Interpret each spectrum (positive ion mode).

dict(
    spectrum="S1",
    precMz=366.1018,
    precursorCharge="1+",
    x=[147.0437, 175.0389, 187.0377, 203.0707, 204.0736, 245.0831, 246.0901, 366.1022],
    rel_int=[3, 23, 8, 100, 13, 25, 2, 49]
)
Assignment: Composition C17H20NO6S+; not identified further. Likely class: Coumarins and derivatives. tR 143 s.
Fragment ions: 175.0389: C10H7O3+; 187.0377: C11H7O3+; 203.0707: C12H11O3+; 245.0831: C11H17O4S+; 366.1022: precursor

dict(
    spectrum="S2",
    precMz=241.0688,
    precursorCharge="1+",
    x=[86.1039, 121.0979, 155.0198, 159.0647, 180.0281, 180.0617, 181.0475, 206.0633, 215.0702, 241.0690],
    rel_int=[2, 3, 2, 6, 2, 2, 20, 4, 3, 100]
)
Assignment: triacetin, CC(=O)OCC(COC(C)=O)OC(C)=O or a close isomer (C9H14O6, [M+Na]+). tR 147 s.
Structure candidates for C9H14O6 [M+Na]+, most likely first: triacetin, CC(=O)OCC(COC(C)=O)OC(C)=O, p=44%; dimethyl 3-acetyloxypentanedioate, COC(=O)CC(CC(=O)OC)OC(C)=O, p=8%; something else, p=48%
Fragment ions: 159.0647: C7H11O4+; 181.0475: C7H10NaO4+; 241.0690: precursor

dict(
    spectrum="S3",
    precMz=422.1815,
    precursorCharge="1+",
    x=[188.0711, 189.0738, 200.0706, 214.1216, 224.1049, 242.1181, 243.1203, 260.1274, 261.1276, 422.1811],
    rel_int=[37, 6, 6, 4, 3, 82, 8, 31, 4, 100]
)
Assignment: Ion C21H28NO8+, likely [M+H]+ of C21H27NO8; structure open. Likely class: Quinolines and derivatives. tR 147 s.
Fragment ions: 188.0711: C11H10NO2+; 200.0706: C12H10NO2+; 214.1216: C14H16NO+; 224.1049: C15H14NO+; 242.1181: C15H16NO2+; 260.1274: C15H18NO3+; 261.1276: C19H17O+; 422.1811: precursor

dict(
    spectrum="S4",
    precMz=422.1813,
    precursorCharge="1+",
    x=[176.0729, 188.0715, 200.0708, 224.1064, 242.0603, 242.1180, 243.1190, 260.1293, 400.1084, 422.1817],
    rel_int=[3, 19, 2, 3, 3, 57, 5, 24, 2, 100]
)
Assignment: Ion C21H28NO8+, likely [M+H]+ of C21H27NO8; structure open. Likely class: Quinolines and derivatives. tR 148 s.
Fragment ions: 188.0715: C11H10NO2+; 224.1064: C15H14NO+; 242.1180: C15H16NO2+; 260.1293: C15H18NO3+; 422.1817: precursor

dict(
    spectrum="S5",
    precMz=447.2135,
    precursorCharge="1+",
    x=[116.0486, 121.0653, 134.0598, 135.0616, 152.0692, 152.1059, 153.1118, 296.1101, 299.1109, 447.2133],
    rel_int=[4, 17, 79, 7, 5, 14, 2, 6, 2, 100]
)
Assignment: Ion C23H31N2O7+, likely [M+H]+ of C23H30N2O7; structure open. Likely class: Benzene and substituted derivatives. tR 158 s.
Structure candidates for C23H30N2O7 [M+H]+, most likely first: CNCCc1ccc(OC2OC(COC(=O)c3ccccc3NC)C(O)C(O)C2O)cc1 (in silico), p=18%; something else, p=82%
Fragment ions: 116.0486: C8H6N+; 121.0653: C8H9O+; 134.0598: C8H8NO+; 152.0692: C8H10NO2+; 152.1059: C9H14NO+; 296.1101: C14H18NO6+; 447.2133: precursor

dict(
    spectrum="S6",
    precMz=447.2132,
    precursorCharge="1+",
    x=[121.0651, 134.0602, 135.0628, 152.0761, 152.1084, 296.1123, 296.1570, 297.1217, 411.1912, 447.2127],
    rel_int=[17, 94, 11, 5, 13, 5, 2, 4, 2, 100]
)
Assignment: Ion C23H31N2O7+, likely [M+H]+ of C23H30N2O7; structure open. Likely class: Benzene and substituted derivatives. tR 159 s.
Structure candidates for C23H30N2O7 [M+H]+, most likely first: CNCCc1ccc(OC2OC(COC(=O)c3ccccc3NC)C(O)C(O)C2O)cc1 (in silico), p=18%; something else, p=82%
Fragment ions: 121.0651: C8H9O+; 134.0602: C8H8NO+; 296.1123: C14H18NO6+; 297.1217: C17H17N2O3+; 447.2127: precursor

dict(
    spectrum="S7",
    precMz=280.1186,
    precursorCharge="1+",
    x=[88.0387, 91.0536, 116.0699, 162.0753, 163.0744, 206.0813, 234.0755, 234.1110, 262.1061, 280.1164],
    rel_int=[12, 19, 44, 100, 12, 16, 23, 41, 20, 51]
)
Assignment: Composition C14H18NO5+; not identified further. Likely class: Carboxylic acids and derivatives. tR 171 s.
Fragment ions: 88.0387: C3H6NO2+; 91.0536: C7H7+; 116.0699: C5H10NO2+; 162.0753: C6H12NO4+; 163.0744: C10H11O2+; 206.0813: C11H12NO3+; 234.0755: C12H12NO4+; 234.1110: C13H16NO3+; 262.1061: C14H16NO4+; 280.1164: precursor

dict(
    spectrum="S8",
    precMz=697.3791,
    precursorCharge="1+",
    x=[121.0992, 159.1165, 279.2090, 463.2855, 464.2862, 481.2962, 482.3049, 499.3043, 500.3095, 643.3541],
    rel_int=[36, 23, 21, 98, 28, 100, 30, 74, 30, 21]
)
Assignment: Ion C36H57O13+, likely [M+H]+ of C36H56O13; structure open. tR 210 s.
Fragment ions: 159.1165: C12H15+; 279.2090: C21H27+; 463.2855: C23H43O9+; 481.2962: C23H45O10+; 499.3043: C30H43O6+

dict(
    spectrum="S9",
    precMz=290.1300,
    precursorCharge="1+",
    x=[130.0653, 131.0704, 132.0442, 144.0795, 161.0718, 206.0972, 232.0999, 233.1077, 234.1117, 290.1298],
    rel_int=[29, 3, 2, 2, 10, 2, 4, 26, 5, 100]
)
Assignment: Ion C18H16N3O+, likely [M+H]+ of C18H15N3O; structure open. tR 225 s.
Fragment ions: 130.0653: C9H8N+; 132.0442: C8H6NO+; 144.0795: C10H10N+; 161.0718: C9H9N2O+; 206.0972: C15H12N+; 233.1077: C16H13N2+; 290.1298: precursor

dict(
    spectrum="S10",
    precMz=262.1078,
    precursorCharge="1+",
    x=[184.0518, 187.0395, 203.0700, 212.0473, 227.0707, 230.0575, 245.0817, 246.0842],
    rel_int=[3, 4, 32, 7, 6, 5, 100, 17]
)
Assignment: Composition C14H16NO4+; not identified further. tR 230 s.
Fragment ions: 187.0395: C11H7O3+; 203.0700: C12H11O3+; 227.0707: C14H11O3+; 245.0817: C14H13O4+

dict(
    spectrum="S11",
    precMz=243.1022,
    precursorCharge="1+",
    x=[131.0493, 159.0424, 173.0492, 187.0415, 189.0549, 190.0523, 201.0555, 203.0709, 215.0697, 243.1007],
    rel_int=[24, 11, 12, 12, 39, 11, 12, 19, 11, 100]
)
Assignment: Composition C15H15O3+; not identified further. Likely class: Coumarins and derivatives. tR 234 s.
Structure candidates, most likely first: Micromarin F, COc1ccc2ccc(=O)oc2c1CC=C(C)CO as [M+H-H2O]+, p=13%; Meranzin, COc1ccc2ccc(=O)oc2c1CC(O)C(C)(C)O as [M+H-2H2O]+, p=8%; Auraptenol, C=C(C)C(O)Cc1c(OC)ccc2ccc(=O)oc12 as [M+H-H2O]+, p=5%; something else, p=74%
Fragment ions: 131.0493: C9H7O+; 159.0424: C10H7O2+; 189.0549: C11H9O3+; 201.0555: C12H9O3+; 203.0709: C12H11O3+; 215.0697: C13H11O3+; 243.1007: precursor

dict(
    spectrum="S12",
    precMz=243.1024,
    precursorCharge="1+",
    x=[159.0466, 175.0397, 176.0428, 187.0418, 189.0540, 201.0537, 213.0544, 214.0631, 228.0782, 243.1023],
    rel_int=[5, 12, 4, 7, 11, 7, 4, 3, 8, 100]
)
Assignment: Composition C15H15O3+; not identified further. Likely class: Coumarins and derivatives. tR 237 s.
Fragment ions: 175.0397: C10H7O3+; 189.0540: C11H9O3+; 201.0537: C12H9O3+; 213.0544: C13H9O3+; 243.1023: precursor

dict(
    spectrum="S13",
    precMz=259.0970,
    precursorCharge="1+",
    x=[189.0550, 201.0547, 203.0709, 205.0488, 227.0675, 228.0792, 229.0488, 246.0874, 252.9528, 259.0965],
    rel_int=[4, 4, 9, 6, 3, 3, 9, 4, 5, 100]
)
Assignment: Composition C15H15O4+; not identified further. tR 239 s.
Structure candidates for C15H14O4 [M+H]+, most likely first: C=C(C)C1OC1c1cc2ccc(=O)oc2cc1OC, p=7%; 4-methoxy-8,8-dimethylpyrano[2,3-f]chromen-2-one, COc1cc(=O)oc2c3c(ccc12)OC(C)(C)C=C3, p=6%; 5-Methoxyseselin, COc1cc2c(c3oc(=O)ccc13)C=CC(C)(C)O2, p=4%; something else, p=83%
Fragment ions: 189.0550: C11H9O3+; 201.0547: C12H9O3+; 203.0709: C12H11O3+; 205.0488: C11H9O4+; 229.0488: C13H9O4+; 259.0965: precursor

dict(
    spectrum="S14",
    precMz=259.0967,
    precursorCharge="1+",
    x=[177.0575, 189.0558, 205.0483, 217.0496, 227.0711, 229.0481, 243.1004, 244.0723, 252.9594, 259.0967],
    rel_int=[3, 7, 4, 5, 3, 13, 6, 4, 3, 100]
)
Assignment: Composition C15H15O4+; not identified further. tR 242 s.
Fragment ions: 189.0558: C11H9O3+; 205.0483: C11H9O4+; 217.0496: C12H9O4+; 227.0711: C14H11O3+; 229.0481: C13H9O4+; 259.0967: precursor

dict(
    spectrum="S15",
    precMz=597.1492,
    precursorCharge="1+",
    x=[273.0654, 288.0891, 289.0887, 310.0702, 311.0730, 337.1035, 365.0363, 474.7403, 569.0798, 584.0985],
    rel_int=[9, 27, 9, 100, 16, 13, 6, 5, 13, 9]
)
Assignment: Composition C30H26N2NaO10+; not identified further. tR 251 s.
Fragment ions: 365.0363: C16H10N2NaO7+

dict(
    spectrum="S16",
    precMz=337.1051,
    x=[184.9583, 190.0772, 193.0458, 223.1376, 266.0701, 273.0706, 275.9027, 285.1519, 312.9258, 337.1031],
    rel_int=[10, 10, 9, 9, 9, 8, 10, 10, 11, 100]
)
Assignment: No confident match or formula. tR 252 s.

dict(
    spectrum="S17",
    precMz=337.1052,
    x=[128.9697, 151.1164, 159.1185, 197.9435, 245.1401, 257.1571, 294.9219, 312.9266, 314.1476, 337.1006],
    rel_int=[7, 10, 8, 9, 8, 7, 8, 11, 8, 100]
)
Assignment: No confident match or formula. tR 255 s.

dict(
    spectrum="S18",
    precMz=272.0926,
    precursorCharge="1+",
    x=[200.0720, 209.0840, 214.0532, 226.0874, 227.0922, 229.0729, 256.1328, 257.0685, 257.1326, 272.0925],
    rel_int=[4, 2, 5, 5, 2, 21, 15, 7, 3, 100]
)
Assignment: Ion C15H14NO4+, likely [M+H]+ of C15H13NO4; structure open. tR 268 s.
Structure candidates for C15H13NO4 [M+H]+, most likely first: Pummeline, COc1cc(O)c2c(=O)c3ccc(O)cc3n(C)c2c1, p=6%; 1-hydroxy-3,7-dimethoxy-10H-acridin-9-one, COc1cc(O)c2c(=O)c3cc(OC)ccc3[nH]c2c1, p=4%; something else, p=90%
Fragment ions: 200.0720: C12H10NO2+; 226.0874: C14H12NO2+; 272.0925: precursor

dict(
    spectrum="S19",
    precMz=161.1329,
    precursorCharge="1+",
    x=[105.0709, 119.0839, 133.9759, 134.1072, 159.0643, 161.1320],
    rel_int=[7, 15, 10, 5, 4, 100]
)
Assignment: Composition C12H17+; not identified further. tR 272 s.
Fragment ions: 105.0709: C8H9+; 119.0839: C9H11+; 161.1320: precursor

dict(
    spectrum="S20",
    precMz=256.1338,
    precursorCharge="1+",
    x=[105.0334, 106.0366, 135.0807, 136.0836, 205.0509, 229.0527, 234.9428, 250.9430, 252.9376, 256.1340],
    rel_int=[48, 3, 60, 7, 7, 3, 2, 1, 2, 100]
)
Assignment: Composition C16H18NO2+; not identified further. Likely class: Benzene and substituted derivatives. tR 280 s.
Fragment ions: 105.0334: C7H5O+; 135.0807: C9H11O+; 256.1340: precursor

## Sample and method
Source: Citrus sinensis
Instrument: maXis 4G
Study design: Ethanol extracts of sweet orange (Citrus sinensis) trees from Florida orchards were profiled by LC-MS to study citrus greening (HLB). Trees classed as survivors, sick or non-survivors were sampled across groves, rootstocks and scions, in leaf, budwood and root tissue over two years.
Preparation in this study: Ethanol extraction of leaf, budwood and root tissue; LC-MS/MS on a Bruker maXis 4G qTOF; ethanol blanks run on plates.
This injection: disease rating: 4.5; health: Sick; strain: Parson Brown scion; setting: orchard grove; genotype: rootstock Sour Orange; material: Roots; extract: ethanol
Data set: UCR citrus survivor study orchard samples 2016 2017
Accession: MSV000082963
